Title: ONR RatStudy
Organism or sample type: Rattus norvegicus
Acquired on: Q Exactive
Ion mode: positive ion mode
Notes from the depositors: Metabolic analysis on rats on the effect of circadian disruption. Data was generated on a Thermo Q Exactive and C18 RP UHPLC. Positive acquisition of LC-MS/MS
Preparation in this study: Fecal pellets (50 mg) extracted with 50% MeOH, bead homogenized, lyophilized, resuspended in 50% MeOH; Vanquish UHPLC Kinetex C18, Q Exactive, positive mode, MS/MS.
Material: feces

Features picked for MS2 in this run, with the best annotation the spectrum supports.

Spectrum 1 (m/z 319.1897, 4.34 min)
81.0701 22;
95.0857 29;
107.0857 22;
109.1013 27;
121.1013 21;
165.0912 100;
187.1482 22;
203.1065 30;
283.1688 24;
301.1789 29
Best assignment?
The ion is C19H27O4+. Estimated probability 0.99.
Peaks: 81.0701 = C6H9+ | 95.0857 = C7H11+ | 107.0857 = C8H11+ | 109.1013 = C8H13+ | 165.0912 = C10H13O2+ | 187.1482 = C14H19+ | 203.1065 = C13H15O2+ | 283.1688 = C19H23O2+ | 301.1789 = C19H25O3+

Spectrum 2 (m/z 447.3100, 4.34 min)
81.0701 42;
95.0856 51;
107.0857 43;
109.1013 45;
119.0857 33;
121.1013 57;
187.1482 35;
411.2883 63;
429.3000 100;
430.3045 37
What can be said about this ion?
Level 3: related to the [M+H-H2O]+ ion of cholic acid, CC(CCC(=O)O)C1CCC2C3C(O)CC4CC(O)CCC4(C)C3CC(O)C12C, with +C3H4O (+56.0262 Da). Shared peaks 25, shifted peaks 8. Ion formula C27H43O5+. The formula is firmer than the structure.
Peaks: 81.0701 = C6H9+ | 95.0856 = C7H11+ | 107.0857 = C8H11+ | 109.1013 = C8H13+ | 119.0857 = C9H11+ | 187.1482 = C14H19+ | 411.2883 = C27H39O3+ | 429.3000 = C27H41O4+

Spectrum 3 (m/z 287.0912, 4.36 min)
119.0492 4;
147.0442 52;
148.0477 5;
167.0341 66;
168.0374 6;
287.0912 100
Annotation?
Putatively Sakuranetin (C16H14O5, [M+H]+): Oc1cc(OC)cc2c1C(=O)CC(c1ccc(O)cc1)O2.
Peaks: 119.0492 = C8H7O+ | 147.0442 = C9H7O2+ | 167.0341 = C8H7O4+ | 287.0912 = C16H15O5+ precursor

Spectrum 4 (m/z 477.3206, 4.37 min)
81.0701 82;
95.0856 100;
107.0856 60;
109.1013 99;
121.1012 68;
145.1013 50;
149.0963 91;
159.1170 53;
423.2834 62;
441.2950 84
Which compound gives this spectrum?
The ion is C28H45O6+. Estimated probability 0.99.
Peaks: 81.0701 = C6H9+ | 95.0856 = C7H11+ | 107.0856 = C8H11+ | 109.1013 = C8H13+ | 145.1013 = C11H13+ | 149.0963 = C10H13O+ | 159.1170 = C12H15+

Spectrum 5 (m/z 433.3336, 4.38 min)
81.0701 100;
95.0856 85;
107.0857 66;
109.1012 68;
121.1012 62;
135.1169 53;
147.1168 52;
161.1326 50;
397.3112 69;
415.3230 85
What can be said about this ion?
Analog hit: Deoxycholic acid | CC(CCC(=O)O)C1CCC2C3CCC4CC(O)CCC4(C)C3CC(O)C12C | [M+H-H2O]+ | delta +58.0419 | +C3H6O. (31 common, 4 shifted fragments) Ion formula C27H45O4+. The link is tentative.
Peaks: 81.0701 = C6H9+ | 95.0856 = C7H11+ | 107.0857 = C8H11+ | 109.1012 = C8H13+ | 135.1169 = C10H15+ | 147.1168 = C11H15+ | 161.1326 = C12H17+ | 397.3112 = C27H41O2+ | 415.3230 = C27H43O3+

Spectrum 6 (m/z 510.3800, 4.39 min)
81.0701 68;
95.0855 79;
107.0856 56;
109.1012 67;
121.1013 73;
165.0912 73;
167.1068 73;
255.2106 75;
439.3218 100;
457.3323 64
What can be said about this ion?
C29H52NO6+; most likely C29H48O6 as [M+NH4]+. No structure assigned. Likely class: Steroids and steroid derivatives. Estimated probability 0.95.
Peaks: 81.0701 = C6H9+ | 95.0855 = C7H11+ | 107.0856 = C8H11+ | 109.1012 = C8H13+ | 165.0912 = C10H13O2+ | 167.1068 = C10H15O2+ | 255.2106 = C19H27+ | 439.3218 = C29H43O3+ | 457.3323 = C29H45O4+

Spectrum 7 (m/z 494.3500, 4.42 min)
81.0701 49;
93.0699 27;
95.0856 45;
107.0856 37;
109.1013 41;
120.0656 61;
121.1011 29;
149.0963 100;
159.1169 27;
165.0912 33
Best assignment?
Level 4: C28H48NO6+.
Peaks: 81.0701 = C6H9+ | 93.0699 = C7H9+ | 95.0856 = C7H11+ | 107.0856 = C8H11+ | 109.1013 = C8H13+ | 120.0656 = C4H10NO3+ | 149.0963 = C10H13O+ | 159.1169 = C12H15+ | 165.0912 = C10H13O2+

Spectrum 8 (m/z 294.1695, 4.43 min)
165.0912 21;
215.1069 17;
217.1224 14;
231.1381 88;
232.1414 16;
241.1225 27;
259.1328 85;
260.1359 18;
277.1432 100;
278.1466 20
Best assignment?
C16H24NO4+; most likely C16H20O4 as [M+NH4]+. No structure assigned. Estimated probability 0.96.
Peaks: 165.0912 = C10H13O2+ | 215.1069 = C14H15O2+ | 217.1224 = C14H17O2+ | 231.1381 = C15H19O2+ | 241.1225 = C16H17O2+ | 259.1328 = C16H19O3+ | 277.1432 = C16H21O4+
Chance of each structure for C16H20O4 [M+NH4]+: 0.24 CC1=C(C)C(=O)C(CCC2(C)CCC(=O)O2)=C(C)C1=O | 0.16 CC(=CCC1=C(C)C(=O)C(C)=C(C)C1=O)CCC(=O)O | 0.60 other

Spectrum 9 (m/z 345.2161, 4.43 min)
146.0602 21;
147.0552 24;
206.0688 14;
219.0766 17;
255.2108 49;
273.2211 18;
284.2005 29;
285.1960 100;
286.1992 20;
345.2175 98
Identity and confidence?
Ion C20H29N2O3+; neutral C20H28N2O3, RDBE 8; structure open.
Peaks: 146.0602 = C9H8NO+ | 147.0552 = C8H7N2O+ | 206.0688 = C10H10N2O3+• | 219.0766 = C11H11N2O3+ | 255.2108 = C19H27+ | 273.2211 = C19H29O+ | 284.2005 = C19H26NO+ | 285.1960 = C18H25N2O+ | 345.2175 = C20H29N2O3+ precursor

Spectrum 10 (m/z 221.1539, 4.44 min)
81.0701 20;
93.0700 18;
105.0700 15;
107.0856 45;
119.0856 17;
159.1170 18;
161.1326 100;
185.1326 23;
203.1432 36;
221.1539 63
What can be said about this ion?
The ion is C14H21O2+. Estimated probability 1.00.
Peaks: 81.0701 = C6H9+ | 93.0700 = C7H9+ | 105.0700 = C8H9+ | 107.0856 = C8H11+ | 119.0856 = C9H11+ | 159.1170 = C12H15+ | 161.1326 = C12H17+ | 185.1326 = C14H17+ | 203.1432 = C14H19O+ | 221.1539 = C14H21O2+ precursor

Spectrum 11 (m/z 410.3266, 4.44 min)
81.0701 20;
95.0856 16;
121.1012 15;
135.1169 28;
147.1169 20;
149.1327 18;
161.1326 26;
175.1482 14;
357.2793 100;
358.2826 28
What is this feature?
Formula C24H40O4, ion [M+NH4]+. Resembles Deoxycholic acid (C1C2C(CCC3CC(O)CCC32C)C2CCC(C(C)CCC(=O)O)C2(C)C1O) but not peak for peak; possibly an isomer. The spectrum does not separate it from ChenoDeoxyCholic acid (CC(CCC(=O)O)C1CCC2C3C(O)CC4CC(O)CCC4(C)C3CCC12C).
Peaks: 81.0701 = C6H9+ | 95.0856 = C7H11+ | 135.1169 = C10H15+ | 147.1169 = C11H15+ | 149.1327 = C11H17+ | 161.1326 = C12H17+ | 175.1482 = C13H19+ | 357.2793 = C24H37O2+

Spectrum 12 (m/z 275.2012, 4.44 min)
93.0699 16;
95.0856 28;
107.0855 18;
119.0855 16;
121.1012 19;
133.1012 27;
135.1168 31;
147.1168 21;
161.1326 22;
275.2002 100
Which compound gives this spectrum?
The ion is C18H27O2+. Estimated probability 1.00.
Peaks: 93.0699 = C7H9+ | 95.0856 = C7H11+ | 107.0855 = C8H11+ | 119.0855 = C9H11+ | 135.1168 = C10H15+ | 147.1168 = C11H15+ | 161.1326 = C12H17+ | 275.2002 = C18H27O2+ precursor

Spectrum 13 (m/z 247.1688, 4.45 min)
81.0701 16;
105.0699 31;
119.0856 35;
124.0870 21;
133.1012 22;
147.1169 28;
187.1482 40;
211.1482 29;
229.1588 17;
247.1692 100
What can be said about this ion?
The ion is C16H23O2+. Estimated probability 1.00.
Peaks: 81.0701 = C6H9+ | 105.0699 = C8H9+ | 119.0856 = C9H11+ | 147.1169 = C11H15+ | 187.1482 = C14H19+ | 211.1482 = C16H19+ | 229.1588 = C16H21O+ | 247.1692 = C16H23O2+ precursor

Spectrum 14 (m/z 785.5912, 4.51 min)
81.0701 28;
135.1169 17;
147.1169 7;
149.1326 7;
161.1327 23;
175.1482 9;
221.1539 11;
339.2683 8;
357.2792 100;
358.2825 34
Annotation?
The ion is C48H81O8+. Likely class: Steroids and steroid derivatives. Estimated probability 1.00.
Peaks: 81.0701 = C6H9+ | 135.1169 = C10H15+ | 147.1169 = C11H15+ | 149.1326 = C11H17+ | 161.1327 = C12H17+ | 175.1482 = C13H19+ | 221.1539 = C14H21O2+ | 339.2683 = C24H35O+ | 357.2792 = C24H37O2+
Chance of each structure for C24H40O4 [2M+H]+: 0.30 Hyodeoxycholic acid, CC(CCC(=O)O)C1CCC2C3CC(O)C4CC(O)CCC4(C)C3CCC12C | 0.12 ChenoDeoxyCholic acid, CC(CCC(=O)O)C1CCC2C3C(O)CC4CC(O)CCC4(C)C3CCC12C | 0.04 CC(CCC(=O)O)C1CCC2C3CCC4CC(O)CCC4(C)C3C(O)CC12C | 0.54 other

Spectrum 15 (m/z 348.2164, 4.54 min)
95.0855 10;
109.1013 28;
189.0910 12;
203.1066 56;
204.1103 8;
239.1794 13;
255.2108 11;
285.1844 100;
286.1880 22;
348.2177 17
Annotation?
C20H30NO4+; most likely C20H26O4 as [M+NH4]+. No structure assigned. Likely class: Prenol lipids. Estimated probability 0.96.
Peaks: 95.0855 = C7H11+ | 109.1013 = C8H13+ | 189.0910 = C12H13O2+ | 203.1066 = C13H15O2+ | 239.1794 = C18H23+ | 255.2108 = C19H27+ | 285.1844 = C19H25O2+ | 348.2177 = C20H30NO4+ precursor
Chance of each structure for C20H26O4 [M+NH4]+: 0.36 CC(C(=O)O)c1ccc2c(c1)CCC1C(C)(C(=O)O)CCCC21C | 0.64 other

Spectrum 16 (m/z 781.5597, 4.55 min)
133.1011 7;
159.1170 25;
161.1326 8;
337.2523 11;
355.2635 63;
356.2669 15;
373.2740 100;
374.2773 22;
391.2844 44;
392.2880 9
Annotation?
The ion is C48H77O8+. Likely class: Steroids and steroid derivatives. Estimated probability 0.98.
Peaks: 159.1170 = C12H15+ | 161.1326 = C12H17+ | 337.2523 = C24H33O+ | 355.2635 = C24H35O2+ | 373.2740 = C24H37O3+ | 391.2844 = C24H39O4+

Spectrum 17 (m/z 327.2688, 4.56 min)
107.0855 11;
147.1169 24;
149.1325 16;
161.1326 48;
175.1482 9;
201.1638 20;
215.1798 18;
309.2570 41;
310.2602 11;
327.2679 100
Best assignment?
The ion is C23H35O+. Likely class: Steroids and steroid derivatives. Estimated probability 1.00.
Peaks: 107.0855 = C8H11+ | 147.1169 = C11H15+ | 149.1325 = C11H17+ | 161.1326 = C12H17+ | 175.1482 = C13H19+ | 201.1638 = C15H21+ | 215.1798 = C16H23+ | 309.2570 = C23H33+ | 327.2679 = C23H35O+ precursor

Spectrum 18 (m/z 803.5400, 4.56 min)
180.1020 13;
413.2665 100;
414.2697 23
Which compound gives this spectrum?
The ion is C48H76NaO8+. Estimated probability 0.96.

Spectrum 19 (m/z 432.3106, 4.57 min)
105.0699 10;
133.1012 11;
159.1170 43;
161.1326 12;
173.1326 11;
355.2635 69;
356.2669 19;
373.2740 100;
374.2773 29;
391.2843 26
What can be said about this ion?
The ion is C26H42NO4+. This ion alone may not settle the call. Estimated probability 0.91.
Peaks: 105.0699 = C8H9+ | 159.1170 = C12H15+ | 161.1326 = C12H17+ | 173.1326 = C13H17+ | 355.2635 = C24H35O2+ | 373.2740 = C24H37O3+ | 391.2843 = C24H39O4+

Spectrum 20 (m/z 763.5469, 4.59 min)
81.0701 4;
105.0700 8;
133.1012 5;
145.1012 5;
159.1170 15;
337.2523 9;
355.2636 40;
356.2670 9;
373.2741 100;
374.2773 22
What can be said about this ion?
Formula C48H74O7 ([M+H]+), rings plus double bonds: 12. No structure assigned.
Peaks: 81.0701 = C6H9+ | 105.0700 = C8H9+ | 145.1012 = C11H13+ | 159.1170 = C12H15+ | 337.2523 = C24H33O+ | 355.2636 = C24H35O2+ | 373.2741 = C24H37O3+

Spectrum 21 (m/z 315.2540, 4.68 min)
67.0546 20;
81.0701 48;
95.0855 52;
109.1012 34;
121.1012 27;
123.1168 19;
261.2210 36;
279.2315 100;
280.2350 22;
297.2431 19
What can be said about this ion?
C18H35O4+; most likely C18H34O4 as [M+H]+. No structure assigned. Estimated probability 0.80.
Peaks: 67.0546 = C5H7+ | 81.0701 = C6H9+ | 95.0855 = C7H11+ | 109.1012 = C8H13+ | 123.1168 = C9H15+ | 261.2210 = C18H29O+ | 279.2315 = C18H31O2+ | 297.2431 = C18H33O3+
Chance of each structure for C18H34O4 [M+H]+: 0.10 18-hydroxy-(9,10)-epoxy-octadecanoate, O=C(O)CCCCCCCC1OC1CCCCCCCCO | 0.90 other

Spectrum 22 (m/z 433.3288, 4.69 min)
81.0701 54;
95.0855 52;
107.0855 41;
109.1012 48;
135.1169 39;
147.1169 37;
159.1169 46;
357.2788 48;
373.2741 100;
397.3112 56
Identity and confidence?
Level 3: related to the [M+H-H2O]+ ion of cholestan-6-oxo-3,5-diol (LMST01010126), CC(C)CCCC(C)C1CCC2C3CC(=O)C4(O)CC(O)CCC4(C)C3CCC12C, with +O2 (+31.9898 Da). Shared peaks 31, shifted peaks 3. That gives C27H45O4+. The scaffold is a hypothesis.
Peaks: 81.0701 = C6H9+ | 95.0855 = C7H11+ | 107.0855 = C8H11+ | 109.1012 = C8H13+ | 135.1169 = C10H15+ | 147.1169 = C11H15+ | 159.1169 = C12H15+ | 357.2788 = C24H37O2+ | 397.3112 = C27H41O2+

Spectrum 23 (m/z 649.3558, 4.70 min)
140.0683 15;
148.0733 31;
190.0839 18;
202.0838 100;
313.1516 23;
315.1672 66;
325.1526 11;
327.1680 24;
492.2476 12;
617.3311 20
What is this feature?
No annotation.

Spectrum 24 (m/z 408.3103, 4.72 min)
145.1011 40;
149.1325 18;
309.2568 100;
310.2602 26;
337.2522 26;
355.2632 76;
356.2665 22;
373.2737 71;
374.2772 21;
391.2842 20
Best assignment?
[M+NH4]+ of C24H38O4. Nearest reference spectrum 12-Ketolithocholic acid, C12CCC3CC(O)CCC3(C)C1CC(=O)C1(C)C(C(C)CCC(=O)O)CCC21; the fit is partial, so an isomer is as likely. Class: Lipids and lipid-like molecules > Steroids and steroid derivatives.
Peaks: 145.1011 = C11H13+ | 149.1325 = C11H17+ | 309.2568 = C23H33+ | 337.2522 = C24H33O+ | 355.2632 = C24H35O2+ | 373.2737 = C24H37O3+ | 391.2842 = C24H39O4+

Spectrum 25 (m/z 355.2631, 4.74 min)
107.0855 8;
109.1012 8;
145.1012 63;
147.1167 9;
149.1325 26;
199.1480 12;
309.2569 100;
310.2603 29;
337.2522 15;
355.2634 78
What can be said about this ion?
The ion is C24H35O2+. Likely class: Steroids and steroid derivatives. Estimated probability 1.00.
Peaks: 107.0855 = C8H11+ | 109.1012 = C8H13+ | 145.1012 = C11H13+ | 147.1167 = C11H15+ | 149.1325 = C11H17+ | 199.1480 = C15H19+ | 309.2569 = C23H33+ | 337.2522 = C24H33O+ | 355.2634 = C24H35O2+ precursor

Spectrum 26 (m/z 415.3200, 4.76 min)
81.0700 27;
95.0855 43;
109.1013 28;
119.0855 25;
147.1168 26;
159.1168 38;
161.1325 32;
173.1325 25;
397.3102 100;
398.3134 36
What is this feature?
The ion is C27H43O3+. Likely class: Steroids and steroid derivatives. Estimated probability 1.00.
Peaks: 81.0700 = C6H9+ | 95.0855 = C7H11+ | 109.1013 = C8H13+ | 119.0855 = C9H11+ | 147.1168 = C11H15+ | 159.1168 = C12H15+ | 161.1325 = C12H17+ | 173.1325 = C13H17+ | 397.3102 = C27H41O2+

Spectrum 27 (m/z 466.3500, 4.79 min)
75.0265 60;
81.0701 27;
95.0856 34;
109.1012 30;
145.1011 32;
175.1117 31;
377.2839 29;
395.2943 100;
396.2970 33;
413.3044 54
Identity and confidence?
C27H48NO5+; most likely C27H44O5 as [M+NH4]+. No structure assigned. Likely class: Steroids and steroid derivatives. Estimated probability 0.92.
Peaks: 81.0701 = C6H9+ | 95.0856 = C7H11+ | 109.1012 = C8H13+ | 145.1011 = C11H13+ | 175.1117 = C12H15O+ | 377.2839 = C27H37O+ | 395.2943 = C27H39O2+ | 413.3044 = C27H41O3+
Chance of each structure for C27H44O5 [M+NH4]+: 0.08 3alpha,12alpha-Dihydroxy-7-oxo-5beta-cholestan-26-oic acid, CC(CCCC(C)C1CCC2C3C(=O)CC4CC(O)CCC4(C)C3CC(O)C12C)C(=O)O | 0.04 CC(C)CC1(O)CC(C)C2C1C(=O)C1C3C(O)C(O)C4CC(O)CCC4(C)C3CCC12C | 0.03 C=CCC1C(O)C2C(CC(O)C3(C)C(C(C)CCC(=O)O)CCC23)C2(C)CCC(O)CC12 | 0.85 other

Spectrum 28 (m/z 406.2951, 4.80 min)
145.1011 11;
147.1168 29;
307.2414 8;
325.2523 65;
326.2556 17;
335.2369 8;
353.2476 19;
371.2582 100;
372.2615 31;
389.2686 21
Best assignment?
C24H40NO4+; most likely C24H36O4 as [M+NH4]+. No structure assigned. Likely class: Steroids and steroid derivatives. Estimated probability 0.98.
Peaks: 145.1011 = C11H13+ | 147.1168 = C11H15+ | 307.2414 = C23H31+ | 325.2523 = C23H33O+ | 335.2369 = C24H31O+ | 353.2476 = C24H33O2+ | 371.2582 = C24H35O3+ | 389.2686 = C24H37O4+
Chance of each structure for C24H36O4 [M+NH4]+: 0.45 3,12-Diketocholanic acid, CC(CCC(=O)O)C1CCC2C3CCC4CC(=O)CCC4(C)C3CC(=O)C12C | 0.07 3,7-Diketocholanic acid, CC(CCC(=O)O)C1CCC2C3C(=O)CC4CC(=O)CCC4(C)C3CCC12C | 0.48 other

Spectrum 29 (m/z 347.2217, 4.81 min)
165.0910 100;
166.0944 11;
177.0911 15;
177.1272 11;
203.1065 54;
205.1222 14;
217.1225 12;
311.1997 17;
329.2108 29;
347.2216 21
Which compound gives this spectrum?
C21H31O4+; most likely C21H30O4 as [M+H]+. No structure assigned. Estimated probability 0.96.
Peaks: 165.0910 = C10H13O2+ | 177.0911 = C11H13O2+ | 177.1272 = C12H17O+ | 203.1065 = C13H15O2+ | 205.1222 = C13H17O2+ | 217.1225 = C14H17O2+ | 311.1997 = C21H27O2+ | 329.2108 = C21H29O3+ | 347.2216 = C21H31O4+ precursor
Chance of each structure for C21H30O4 [M+H]+: 0.13 Cc1c(C)c2c(c(C)c1O)C=CC(C)(CCCC(C)CCC(=O)O)O2 (in silico) | 0.87 other

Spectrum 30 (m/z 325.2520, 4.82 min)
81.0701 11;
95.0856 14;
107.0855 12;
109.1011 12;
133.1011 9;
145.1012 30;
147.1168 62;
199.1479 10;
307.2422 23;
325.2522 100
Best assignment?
The ion is C23H33O+. Estimated probability 0.99. May be an in-source fragment of 28.
Peaks: 81.0701 = C6H9+ | 95.0856 = C7H11+ | 107.0855 = C8H11+ | 109.1011 = C8H13+ | 145.1012 = C11H13+ | 147.1168 = C11H15+ | 199.1479 = C15H19+ | 307.2422 = C23H31+ | 325.2522 = C23H33O+ precursor
